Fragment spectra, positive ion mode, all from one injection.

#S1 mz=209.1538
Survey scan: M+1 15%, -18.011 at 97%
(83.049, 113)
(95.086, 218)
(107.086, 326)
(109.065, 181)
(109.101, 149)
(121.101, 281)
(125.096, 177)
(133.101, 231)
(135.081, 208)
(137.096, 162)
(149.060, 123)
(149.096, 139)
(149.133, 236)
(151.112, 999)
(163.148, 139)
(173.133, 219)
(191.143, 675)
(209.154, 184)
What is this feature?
Composition C13H21O2+; not identified further. Estimated probability 1.00. Elutes at 2.0 min. CE 30.
Peak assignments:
- 209.154 precursor
- 191.143 C13H19O+ loss of H2O
- 173.133 C13H17+ loss of 2 H2O
- 163.148 C12H19+ loss of CH2O2
- 151.112 C10H15O+ loss of C3H6O
- 149.133 C11H17+ loss of C2H4O2
- 149.096 C10H13O+ loss of C3H8O
- 137.096 C9H13O+ loss of C4H8O
- 135.081 C9H11O+ loss of C4H10O
- 133.101 C10H13+ loss of C3H8O2
- 125.096 C8H13O+ loss of C5H8O
- 121.101 C9H13+ loss of C4H8O2
- 109.101 C8H13+
- 109.065 C7H9O+
- 107.086 C8H11+
- 95.086 C7H11+
- 83.049 C5H7O+

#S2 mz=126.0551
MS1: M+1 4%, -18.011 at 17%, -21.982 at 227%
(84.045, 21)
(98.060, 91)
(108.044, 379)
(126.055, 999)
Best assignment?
Ion C6H8NO2+, likely [M+H]+ of C6H7NO2; structure open. Estimated probability 0.94. Elutes at 1.6 min. CE 30.
Peak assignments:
- 126.055 precursor
- 108.044 C6H6NO+ loss of H2O
- 98.060 C5H8NO+ loss of CO
- 84.045 C4H6NO+ loss of C2H2O
Candidates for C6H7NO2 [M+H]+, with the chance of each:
- 4-Aminocatechol, Nc1ccc(O)c(O)c1 0.18
- 3-aminobenzene-1,2-diol, Nc1cccc(O)c1O 0.03
- something else 0.79

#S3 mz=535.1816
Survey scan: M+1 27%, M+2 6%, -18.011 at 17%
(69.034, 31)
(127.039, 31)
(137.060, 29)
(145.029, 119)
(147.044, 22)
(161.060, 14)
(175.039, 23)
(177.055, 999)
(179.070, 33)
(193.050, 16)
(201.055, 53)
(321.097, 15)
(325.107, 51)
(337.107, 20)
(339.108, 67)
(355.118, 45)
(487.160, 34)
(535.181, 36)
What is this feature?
Composition C26H31O12+; not identified further. Estimated probability 0.99. Elutes at 1.7 min. CE 30.
Peak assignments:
- 535.181 precursor
- 355.118 C20H19O6+
- 339.108 C16H19O8+
- 325.107 C19H17O5+
- 201.055 C12H9O3+
- 177.055 C10H9O3+
- 145.029 C9H5O2+

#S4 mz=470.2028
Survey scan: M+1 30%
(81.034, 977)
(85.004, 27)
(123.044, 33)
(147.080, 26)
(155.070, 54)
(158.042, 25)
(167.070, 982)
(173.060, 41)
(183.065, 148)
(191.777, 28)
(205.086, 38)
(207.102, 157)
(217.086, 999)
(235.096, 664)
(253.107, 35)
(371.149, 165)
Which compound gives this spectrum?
Ion C22H32NO10+, likely [M+NH4]+ of C22H28O10; structure open. Estimated probability 0.97. Elutes at 1.6 min. CE 30.
Peak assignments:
- 371.149 C21H23O6+ loss of CH9NO4
- 235.096 C13H15O4+
- 217.086 C13H13O3+
- 207.102 C12H15O3+
- 183.065 C9H11O4+
- 173.060 C11H9O2+
- 167.070 C9H11O3+
- 155.070 C8H11O3+
- 81.034 C5H5O+

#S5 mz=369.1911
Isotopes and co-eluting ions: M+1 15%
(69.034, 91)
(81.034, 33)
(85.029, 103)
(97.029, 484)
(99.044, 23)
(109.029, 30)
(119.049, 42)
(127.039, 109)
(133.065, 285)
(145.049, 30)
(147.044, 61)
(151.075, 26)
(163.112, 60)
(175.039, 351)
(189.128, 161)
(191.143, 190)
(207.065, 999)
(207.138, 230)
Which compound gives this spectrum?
Best ion formula, uncertain: C19H29O7+. Estimated probability 0.81. Elutes at 2.0 min. CE 30.
Peak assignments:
- 207.138 C13H19O2+
- 207.065 C11H11O4+
- 191.143 C13H19O+
- 189.128 C13H17O+
- 175.039 C10H7O3+
- 163.112 C11H15O+
- 147.044 C9H7O2+
- 133.065 C9H9O+
- 127.039 C6H7O3+
- 119.049 C8H7O+
- 97.029 C5H5O2+
- 85.029 C4H5O2+
- 69.034 C4H5O+

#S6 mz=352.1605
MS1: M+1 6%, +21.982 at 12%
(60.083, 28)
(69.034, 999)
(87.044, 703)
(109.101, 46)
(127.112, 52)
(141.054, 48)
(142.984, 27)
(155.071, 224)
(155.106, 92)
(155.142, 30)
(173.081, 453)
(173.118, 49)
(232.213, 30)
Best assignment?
Composition C14H26NO9+; not identified further. Estimated probability 0.96. Elutes at 1.7 min. CE 30.
Peak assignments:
- 173.118 C9H17O3+
- 173.081 C8H13O4+
- 155.106 C9H15O2+
- 155.071 C8H11O3+
- 141.054 C7H9O3+
- 127.112 C8H15O+
- 109.101 C8H13+
- 87.044 C4H7O2+
- 69.034 C4H5O+

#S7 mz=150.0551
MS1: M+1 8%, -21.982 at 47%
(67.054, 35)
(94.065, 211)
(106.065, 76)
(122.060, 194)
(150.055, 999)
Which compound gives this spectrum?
Composition C8H8NO2+; not identified further. Class: Pyridines and derivatives. Estimated probability 1.00. Elutes at 1.9 min. CE 30.
Peak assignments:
- 150.055 precursor
- 122.060 C7H8NO+ loss of CO
- 106.065 C7H8N+ loss of CO2
- 94.065 C6H8N+ loss of C2O2
- 67.054 C5H7+ loss of C3HNO2
Candidates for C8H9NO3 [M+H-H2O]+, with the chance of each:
- Pyridoxal, Cc1ncc(CO)c(C=O)c1O 0.30
- something else 0.70

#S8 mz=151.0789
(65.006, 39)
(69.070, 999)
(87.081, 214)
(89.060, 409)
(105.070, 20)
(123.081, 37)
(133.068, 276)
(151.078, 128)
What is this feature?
Ion C6H15O2S+, likely [M+H]+ of C6H14O2S; structure open. Estimated probability 0.99. Elutes at 1.6 min. CE 30.
Peak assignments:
- 151.078 precursor
- 133.068 C6H13OS+ loss of H2O
- 89.060 C4H9O2+ loss of C2H6S
- 87.081 C5H11O+ loss of CH4OS
- 69.070 C5H9+ loss of CH6O2S
Candidates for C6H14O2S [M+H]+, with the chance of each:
- 5-methylsulfinylpentan-1-ol, CS(=O)CCCCCO 0.19
- 2-methyl-4-methylsulfinylbutan-2-ol, CS(=O)CCC(C)(C)O 0.07
- CC(O)CCC[S+](C)[O-] (in silico) 0.03
- CCCC(O)C[S+](C)[O-] (in silico) 0.03
- something else 0.68

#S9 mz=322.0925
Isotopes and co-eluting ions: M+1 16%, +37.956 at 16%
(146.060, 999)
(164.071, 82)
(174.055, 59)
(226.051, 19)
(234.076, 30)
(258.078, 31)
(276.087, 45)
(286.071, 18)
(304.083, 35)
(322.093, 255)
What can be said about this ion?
Composition C15H16NO7+; not identified further. Estimated probability 1.00. Elutes at 1.6 min. CE 30.
Peak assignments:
- 322.093 precursor
- 276.087 C14H14NO5+ loss of CH2O2
- 174.055 C10H8NO2+
- 164.071 C9H10NO2+
- 146.060 C9H8NO+
Candidates, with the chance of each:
- O=C1OC2C(O)COC2(O)C1(O)Cc1c[nH]c2cccc(O)c12 as [M+H]+ (in silico) 0.08
- O=C(OC1=C(CO)N=C2C=CC=CC21)C1OC(O)(CO)C(O)C1O as [M+H-H2O]+ 0.03
- something else 0.89

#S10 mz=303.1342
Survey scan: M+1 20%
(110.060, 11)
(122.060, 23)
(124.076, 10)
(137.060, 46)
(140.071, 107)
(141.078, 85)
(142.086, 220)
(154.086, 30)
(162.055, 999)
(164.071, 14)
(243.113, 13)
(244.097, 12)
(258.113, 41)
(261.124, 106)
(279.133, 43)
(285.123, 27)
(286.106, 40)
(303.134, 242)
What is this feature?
Ion C16H19N2O4+, likely [M+H]+ of C16H18N2O4; structure open. Estimated probability 0.85. Elutes at 1.8 min. CE 30.
Peak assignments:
- 303.134 precursor
- 261.124 C14H17N2O3+ loss of C2H2O
- 258.113 C15H16NO3+ loss of CH3NO
- 162.055 C9H8NO2+
- 142.086 C7H12NO2+
- 140.071 C7H10NO2+
- 137.060 C8H9O2+

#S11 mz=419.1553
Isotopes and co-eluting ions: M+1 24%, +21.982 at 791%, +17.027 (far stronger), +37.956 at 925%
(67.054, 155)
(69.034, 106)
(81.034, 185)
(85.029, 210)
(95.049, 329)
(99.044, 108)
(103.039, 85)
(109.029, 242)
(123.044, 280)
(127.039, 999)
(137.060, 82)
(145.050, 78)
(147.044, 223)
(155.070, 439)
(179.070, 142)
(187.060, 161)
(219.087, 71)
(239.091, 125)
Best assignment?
Ion C18H27O11+, likely [M+H]+ of C18H26O11; structure open. Estimated probability 0.88. Elutes at 2.0 min. CE 30.
Peak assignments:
- 239.091 C12H15O5+
- 219.087 C9H15O6+
- 187.060 C8H11O5+
- 179.070 C10H11O3+
- 155.070 C8H11O3+
- 147.044 C9H7O2+
- 145.050 C6H9O4+
- 137.060 C8H9O2+
- 127.039 C6H7O3+
- 123.044 C7H7O2+
- 109.029 C6H5O2+
- 103.039 C4H7O3+
- 99.044 C5H7O2+
- 95.049 C6H7O+
- 85.029 C4H5O2+
- 81.034 C5H5O+
- 69.034 C4H5O+
- 67.054 C5H7+

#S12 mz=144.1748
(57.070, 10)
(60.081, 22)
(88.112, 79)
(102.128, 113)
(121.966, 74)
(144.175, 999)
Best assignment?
Ion C9H22N+, likely [M+H]+ of C9H21N; structure open. Class: Organonitrogen compounds. Estimated probability 0.90. Elutes at 1.9 min. CE 30.
Peak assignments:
- 144.175 precursor
- 102.128 C6H16N+ loss of C3H6
- 88.112 C5H14N+ loss of C4H8
- 60.081 C3H10N+ loss of C6H12
- 57.070 C4H9+ loss of C5H13N
Candidates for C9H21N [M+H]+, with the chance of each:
- Tripropylamine, CCCN(CCC)CCC 0.09
- N-ethyl-N-propylbutan-1-amine, CCCCN(CC)CCC (in silico) 0.05
- something else 0.86

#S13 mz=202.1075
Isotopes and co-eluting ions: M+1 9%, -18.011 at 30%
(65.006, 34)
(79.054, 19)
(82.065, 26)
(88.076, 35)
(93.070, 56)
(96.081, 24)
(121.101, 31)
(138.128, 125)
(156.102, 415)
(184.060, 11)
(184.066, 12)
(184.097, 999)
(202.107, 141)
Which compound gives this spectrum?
Ion C9H16NO4+, likely [M+H]+ of C9H15NO4; structure open. Estimated probability 0.80. Elutes at 1.6 min. CE 30.
Peak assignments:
- 202.107 precursor
- 184.097 C9H14NO3+ loss of H2O
- 156.102 C8H14NO2+ loss of CH2O2
- 93.070 C7H9+

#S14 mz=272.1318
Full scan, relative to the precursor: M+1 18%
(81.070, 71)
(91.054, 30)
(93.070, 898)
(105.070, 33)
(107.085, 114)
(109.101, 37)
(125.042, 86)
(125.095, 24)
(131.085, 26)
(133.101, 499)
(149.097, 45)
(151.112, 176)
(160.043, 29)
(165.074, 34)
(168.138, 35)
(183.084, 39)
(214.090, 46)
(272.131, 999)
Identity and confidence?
Best ion formula, uncertain: C13H22NO3S+. Estimated probability 0.78. Elutes at 1.8 min. CE 30.
Peak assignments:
- 272.131 precursor
- 214.090 C10H16NO2S+ loss of C3H6O
- 183.084 C10H15OS+ loss of C3H7NO2
- 151.112 C10H15O+
- 149.097 C10H13O+
- 133.101 C10H13+
- 125.042 C7H9S+
- 109.101 C8H13+
- 107.085 C8H11+
- 93.070 C7H9+
- 81.070 C6H9+

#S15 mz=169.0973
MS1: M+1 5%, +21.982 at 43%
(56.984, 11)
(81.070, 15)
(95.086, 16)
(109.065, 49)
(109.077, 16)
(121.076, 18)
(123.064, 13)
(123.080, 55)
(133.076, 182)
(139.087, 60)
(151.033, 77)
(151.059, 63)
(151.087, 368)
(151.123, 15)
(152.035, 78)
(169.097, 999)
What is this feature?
Ion C8H13N2O2+, likely [M+H]+ of C8H12N2O2; structure open. Estimated probability 0.92. Elutes at 1.6 min. CE 30.
Peak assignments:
- 169.097 precursor
- 151.087 C8H11N2O+ loss of H2O
- 139.087 C7H11N2O+ loss of CH2O
- 133.076 C8H9N2+ loss of 2 H2O
- 121.076 C7H9N2+ loss of CH4O2
- 109.077 C6H9N2+ loss of C2H4O2
- 109.065 C7H9O+ loss of CH4N2O
- 95.086 C7H11+ loss of CH2N2O2
- 81.070 C6H9+ loss of C2H4N2O2
Candidates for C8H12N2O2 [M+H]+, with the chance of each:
- 2-[5-(2-hydroxyethyl)pyrazin-2-yl]ethanol, OCCc1cnc(CCO)cn1 0.34
- 2-[3-(2-hydroxyethyl)pyrazin-2-yl]ethanol, OCCc1nccnc1CCO 0.25
- something else 0.41

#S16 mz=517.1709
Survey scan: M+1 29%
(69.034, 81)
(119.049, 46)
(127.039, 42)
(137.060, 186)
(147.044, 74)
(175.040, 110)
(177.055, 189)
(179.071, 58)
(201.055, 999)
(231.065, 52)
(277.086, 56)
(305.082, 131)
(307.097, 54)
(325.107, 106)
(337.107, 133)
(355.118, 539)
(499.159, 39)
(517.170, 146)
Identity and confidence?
Composition C26H29O11+; not identified further. Estimated probability 1.00. Elutes at 1.7 min. CE 30.
Peak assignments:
- 517.170 precursor
- 355.118 C20H19O6+
- 337.107 C20H17O5+
- 325.107 C19H17O5+
- 307.097 C19H15O4+
- 305.082 C19H13O4+
- 277.086 C18H13O3+
- 231.065 C13H11O4+
- 201.055 C12H9O3+
- 179.071 C10H11O3+
- 177.055 C10H9O3+
- 175.040 C10H7O3+
- 147.044 C9H7O2+
- 137.060 C8H9O2+
- 127.039 C6H7O3+
- 119.049 C8H7O+
- 69.034 C4H5O+

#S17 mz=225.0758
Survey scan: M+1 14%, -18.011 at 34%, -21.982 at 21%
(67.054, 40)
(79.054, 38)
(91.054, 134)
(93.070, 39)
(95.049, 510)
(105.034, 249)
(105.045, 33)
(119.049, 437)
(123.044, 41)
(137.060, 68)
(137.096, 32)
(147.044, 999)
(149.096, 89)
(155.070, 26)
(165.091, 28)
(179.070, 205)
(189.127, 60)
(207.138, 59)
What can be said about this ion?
Ion C11H13O5+, likely [M+H]+ of C11H12O5; structure open. Estimated probability 0.80. Elutes at 2.0 min. CE 30.
Peak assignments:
- 179.070 C10H11O3+ loss of CH2O2
- 147.044 C9H7O2+ loss of C2H6O3
- 137.060 C8H9O2+ loss of C3H4O3
- 123.044 C7H7O2+
- 119.049 C8H7O+
- 105.034 C7H5O+
- 95.049 C6H7O+
- 91.054 C7H7+

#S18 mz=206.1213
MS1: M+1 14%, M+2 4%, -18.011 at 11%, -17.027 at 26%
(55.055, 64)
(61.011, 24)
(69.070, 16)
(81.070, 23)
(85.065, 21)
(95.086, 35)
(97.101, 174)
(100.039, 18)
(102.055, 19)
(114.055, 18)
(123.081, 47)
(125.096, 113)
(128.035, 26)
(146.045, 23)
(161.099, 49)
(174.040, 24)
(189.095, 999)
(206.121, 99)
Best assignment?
Composition C9H20NO2S+; not identified further. Estimated probability 0.99. Elutes at 1.7 min. CE 30.
Peak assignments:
- 206.121 precursor
- 189.095 C9H17O2S+ loss of NH3
- 161.099 C8H17OS+ loss of CH3NO
- 125.096 C8H13O+ loss of CH7NOS
- 123.081 C8H11O+ loss of CH9NOS
- 97.101 C7H13+
- 55.055 C4H7+

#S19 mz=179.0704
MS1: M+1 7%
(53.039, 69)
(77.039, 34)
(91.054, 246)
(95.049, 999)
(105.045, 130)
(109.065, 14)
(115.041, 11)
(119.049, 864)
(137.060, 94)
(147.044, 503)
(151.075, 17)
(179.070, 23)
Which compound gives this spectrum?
Composition C10H11O3+; not identified further. Estimated probability 1.00. Elutes at 1.9 min. CE 30.
Peak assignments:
- 179.070 precursor
- 147.044 C9H7O2+ loss of CH4O
- 137.060 C8H9O2+ loss of C2H2O
- 119.049 C8H7O+ loss of C2H4O2
- 95.049 C6H7O+ loss of C4H4O2
- 91.054 C7H7+ loss of C3H4O3
- 53.039 C4H5+

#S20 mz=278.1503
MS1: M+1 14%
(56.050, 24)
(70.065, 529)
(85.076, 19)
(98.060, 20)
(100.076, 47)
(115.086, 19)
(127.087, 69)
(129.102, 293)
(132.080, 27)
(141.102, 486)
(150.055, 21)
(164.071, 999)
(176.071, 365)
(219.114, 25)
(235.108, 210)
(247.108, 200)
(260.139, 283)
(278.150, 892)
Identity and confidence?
Ion C14H20N3O3+, likely [M+H]+ of C14H19N3O3; structure open. Estimated probability 0.92. Elutes at 1.7 min. CE 30.
Peak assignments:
- 278.150 precursor
- 260.139 C14H18N3O2+ loss of H2O
- 247.108 C13H15N2O3+ loss of CH5N
- 235.108 C12H15N2O3+ loss of C2H5N
- 176.071 C10H10NO2+
- 164.071 C9H10NO2+
- 141.102 C7H13N2O+
- 129.102 C6H13N2O+
- 127.087 C6H11N2O+
- 100.076 C5H10NO+
- 70.065 C4H8N+

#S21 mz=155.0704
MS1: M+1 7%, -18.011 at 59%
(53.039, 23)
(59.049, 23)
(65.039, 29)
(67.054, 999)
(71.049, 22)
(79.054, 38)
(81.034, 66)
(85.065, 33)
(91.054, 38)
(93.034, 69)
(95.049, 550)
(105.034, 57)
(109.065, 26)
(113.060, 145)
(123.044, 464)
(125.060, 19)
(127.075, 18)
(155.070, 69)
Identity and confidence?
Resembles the [M+H-H2O]+ spectrum of Vanylglycol (COc1cc(C(O)CO)ccc1O, m/z 167.0703); the precursor differs by -C. Ion formula C8H11O3+. The link is tentative. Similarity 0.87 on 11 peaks. Elutes at 2.0 min. CE 30.
Peak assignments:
- 155.070 precursor
- 125.060 C7H9O2+ loss of CH2O
- 123.044 C7H7O2+ loss of CH4O
- 113.060 C6H9O2+ loss of C2H2O
- 109.065 C7H9O+ loss of CH2O2
- 95.049 C6H7O+ loss of C2H4O2
- 93.034 C6H5O+ loss of C2H6O2
- 91.054 C7H7+ loss of CH2O2 + H2O
- 81.034 C5H5O+ loss of C3H6O2
- 79.054 C6H7+ loss of C2H4O3
- 67.054 C5H7+ loss of C3H4O3
- 65.039 C5H5+ loss of C3H6O3
- 53.039 C4H5+

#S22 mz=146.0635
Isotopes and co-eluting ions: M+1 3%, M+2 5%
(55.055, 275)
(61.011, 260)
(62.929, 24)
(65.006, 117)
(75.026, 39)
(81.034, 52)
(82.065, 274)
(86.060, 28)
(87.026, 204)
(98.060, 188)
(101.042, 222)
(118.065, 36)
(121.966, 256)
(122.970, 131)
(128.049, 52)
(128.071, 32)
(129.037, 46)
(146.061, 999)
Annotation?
Unknown. Elutes at 2.0 min. CE 30.

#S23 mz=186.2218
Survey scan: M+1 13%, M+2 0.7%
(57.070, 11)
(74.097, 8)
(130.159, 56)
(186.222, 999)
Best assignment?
Composition C12H28N+; not identified further. Class: Organonitrogen compounds. Estimated probability 1.00. Elutes at 1.6 min. CE 30.
Peak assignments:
- 186.222 precursor
- 130.159 C8H20N+ loss of C4H8
- 74.097 C4H12N+
- 57.070 C4H9+

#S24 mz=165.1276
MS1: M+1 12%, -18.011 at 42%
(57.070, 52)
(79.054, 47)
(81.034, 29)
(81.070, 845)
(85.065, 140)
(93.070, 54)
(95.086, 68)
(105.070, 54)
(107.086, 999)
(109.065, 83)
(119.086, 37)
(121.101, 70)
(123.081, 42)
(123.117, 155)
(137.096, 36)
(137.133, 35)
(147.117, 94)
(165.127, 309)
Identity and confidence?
Composition C11H17O+; not identified further. Estimated probability 1.00. Elutes at 2.0 min. CE 30.
Peak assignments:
- 165.127 precursor
- 147.117 C11H15+ loss of H2O
- 123.117 C9H15+ loss of C2H2O
- 123.081 C8H11O+ loss of C3H6
- 121.101 C9H13+ loss of C2H4O
- 109.065 C7H9O+ loss of C4H8
- 107.086 C8H11+ loss of C3H6O
- 105.070 C8H9+ loss of C3H8O
- 95.086 C7H11+ loss of C4H6O
- 93.070 C7H9+ loss of C4H8O
- 85.065 C5H9O+ loss of C6H8
- 81.070 C6H9+ loss of C5H8O
- 79.054 C6H7+ loss of C5H10O
- 57.070 C4H9+

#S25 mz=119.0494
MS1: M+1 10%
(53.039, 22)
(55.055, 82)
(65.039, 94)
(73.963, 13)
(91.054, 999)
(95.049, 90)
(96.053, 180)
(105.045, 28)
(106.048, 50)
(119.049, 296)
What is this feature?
Best ion formula, uncertain: C8H7O+. Estimated probability 0.84. Elutes at 1.9 min. CE 30.
Peak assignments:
- 119.049 precursor
- 91.054 C7H7+ loss of CO
- 65.039 C5H5+ loss of C3H2O

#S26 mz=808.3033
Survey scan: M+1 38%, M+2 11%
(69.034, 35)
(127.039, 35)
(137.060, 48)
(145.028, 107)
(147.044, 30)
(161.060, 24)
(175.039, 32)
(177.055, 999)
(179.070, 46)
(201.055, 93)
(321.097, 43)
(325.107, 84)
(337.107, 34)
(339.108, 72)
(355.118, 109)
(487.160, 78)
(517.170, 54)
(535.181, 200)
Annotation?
Ion C38H50NO18+, likely [M+NH4]+ of C38H46O18; structure open. Estimated probability 0.96. Elutes at 1.7 min. CE 30.
Peak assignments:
- 535.181 C26H31O12+
- 517.170 C26H29O11+
- 487.160 C25H27O10+
- 355.118 C20H19O6+
- 339.108 C16H19O8+
- 325.107 C19H17O5+
- 321.097 C16H17O7+
- 201.055 C12H9O3+
- 179.070 C10H11O3+
- 177.055 C10H9O3+
- 145.028 C9H5O2+
- 137.060 C8H9O2+

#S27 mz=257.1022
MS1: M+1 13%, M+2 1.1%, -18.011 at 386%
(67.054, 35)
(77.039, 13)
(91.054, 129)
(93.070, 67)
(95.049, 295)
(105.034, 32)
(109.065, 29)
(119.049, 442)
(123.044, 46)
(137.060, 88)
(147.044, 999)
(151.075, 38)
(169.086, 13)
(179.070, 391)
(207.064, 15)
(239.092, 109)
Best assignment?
Ion C12H17O6+, likely [M+H]+ of C12H16O6; structure open. Estimated probability 0.94. Elutes at 1.9 min. CE 30.
Peak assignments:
- 239.092 C12H15O5+ loss of H2O
- 179.070 C10H11O3+ loss of C2H6O3
- 147.044 C9H7O2+
- 137.060 C8H9O2+
- 123.044 C7H7O2+
- 119.049 C8H7O+
- 95.049 C6H7O+
- 93.070 C7H9+
- 91.054 C7H7+

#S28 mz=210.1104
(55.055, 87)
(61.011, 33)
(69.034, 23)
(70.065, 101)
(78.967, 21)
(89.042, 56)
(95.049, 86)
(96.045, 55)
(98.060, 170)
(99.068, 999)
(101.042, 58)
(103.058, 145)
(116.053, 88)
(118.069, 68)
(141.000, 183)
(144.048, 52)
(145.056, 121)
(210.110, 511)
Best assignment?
Composition C9H17NNaO3+; not identified further. Another ion of the same compound would help confirm this. Estimated probability 0.98. Elutes at 1.7 min. CE 30.
Peak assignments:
- 210.110 precursor
- 98.060 C5H8NO+
- 96.045 C5H6NO+
- 95.049 C6H7O+
- 70.065 C4H8N+
- 55.055 C4H7+

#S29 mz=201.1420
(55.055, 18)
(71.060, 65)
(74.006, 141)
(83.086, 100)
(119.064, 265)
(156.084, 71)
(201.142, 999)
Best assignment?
Ion C10H21N2S+, likely [M+H]+ of C10H20N2S; structure open. Class: Organonitrogen compounds. Estimated probability 0.98. Elutes at 1.9 min. CE 30.
Peak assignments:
- 201.142 precursor
- 156.084 C8H14NS+ loss of C2H7N
- 119.064 C4H11N2S+ loss of C6H10
- 83.086 C6H11+
- 74.006 C2H4NS+
- 71.060 C3H7N2+
- 55.055 C4H7+
Candidates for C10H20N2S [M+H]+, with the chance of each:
- CSC(=NC1CCCCC1)N(C)C (in silico) 0.20
- something else 0.80

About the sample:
Source: Arabidopsis thaliana
Mass spectrometer: Thermo Q Exactive HF hybrid Orbitrap
Material: plant tissue
Method: HILIC amide, positive mode
Study: Arabidopsis Nit1 knockout metabolomics
